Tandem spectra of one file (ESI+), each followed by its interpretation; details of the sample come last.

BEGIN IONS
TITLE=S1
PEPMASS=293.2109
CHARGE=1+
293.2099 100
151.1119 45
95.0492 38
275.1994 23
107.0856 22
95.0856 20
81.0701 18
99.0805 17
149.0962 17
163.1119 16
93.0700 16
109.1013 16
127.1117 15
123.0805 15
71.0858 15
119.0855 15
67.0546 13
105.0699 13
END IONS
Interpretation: Composition C18H29O3+; not identified further. (p = 1.00). It comes off at 4.1 min.

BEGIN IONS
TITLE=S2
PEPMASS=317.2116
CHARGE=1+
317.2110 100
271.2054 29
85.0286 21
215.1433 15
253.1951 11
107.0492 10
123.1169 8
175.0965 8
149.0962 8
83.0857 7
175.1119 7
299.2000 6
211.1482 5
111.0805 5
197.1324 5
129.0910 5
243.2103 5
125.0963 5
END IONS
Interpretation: Fragments: 271.2054 C19H27O+, 253.1951 C19H25+, 215.1433 C15H19O+, 85.0286 C4H5O2+. Composition C20H29O3+; not identified further. Likely class: Prenol lipids. (p = 1.00). It comes off at 4.1 min.

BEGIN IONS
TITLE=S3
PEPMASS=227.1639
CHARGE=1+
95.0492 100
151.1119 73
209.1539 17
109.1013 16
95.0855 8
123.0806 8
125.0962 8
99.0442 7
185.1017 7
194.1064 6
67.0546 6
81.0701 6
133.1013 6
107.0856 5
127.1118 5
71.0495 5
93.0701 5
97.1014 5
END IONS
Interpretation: Assigned ions: 209.1539 C13H21O2+, 151.1119 C10H15O+, 123.0806 C8H11O+, 109.1013 C8H13+, 95.0855 C7H11+, 95.0492 C6H7O+. C13H23O3+; most likely C13H22O3 as [M+H]+. No structure assigned. (p = 0.92). It comes off at 4.1 min.

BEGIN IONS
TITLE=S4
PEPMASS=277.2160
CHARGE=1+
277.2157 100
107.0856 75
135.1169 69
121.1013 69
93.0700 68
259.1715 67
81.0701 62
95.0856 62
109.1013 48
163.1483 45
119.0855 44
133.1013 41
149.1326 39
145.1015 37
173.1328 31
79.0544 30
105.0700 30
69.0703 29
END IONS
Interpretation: Fragment formulas: 135.1169 C10H15+, 107.0856 C8H11+, 93.0700 C7H9+, 81.0701 C6H9+. Composition C18H29O2+; not identified further. (p = 1.00). It comes off at 4.2 min.

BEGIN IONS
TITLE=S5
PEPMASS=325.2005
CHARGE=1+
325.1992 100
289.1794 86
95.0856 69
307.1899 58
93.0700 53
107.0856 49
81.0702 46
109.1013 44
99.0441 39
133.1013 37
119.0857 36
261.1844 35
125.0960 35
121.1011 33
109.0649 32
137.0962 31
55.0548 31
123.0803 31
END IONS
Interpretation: Peaks explained: 307.1899 C18H27O4+, 289.1794 C18H25O3+, 95.0856 C7H11+. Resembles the [M+H-2H2O]+ spectrum of FA 18:2;O3 (m/z 293.2111); the precursor differs by +O2. That gives C18H29O5+. The formula is firmer than the structure. It comes off at 4.2 min.

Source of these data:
Species: Homo sapiens
MS platform: Q Exactive
Preparation in this study: Dry swabs extracted with ethanol-water (9:1) or methanol for urine, with sulfa drug internal standards; reverse-phase C18 LC-MS, positive electrospray, Q Exactive.
Clinical group: healthy
Extract: ethanol-water (9:1)
Material: vagina
Method: C18 positive ESI, Q Exactive
Title: Amerindians UrbanizationGradient
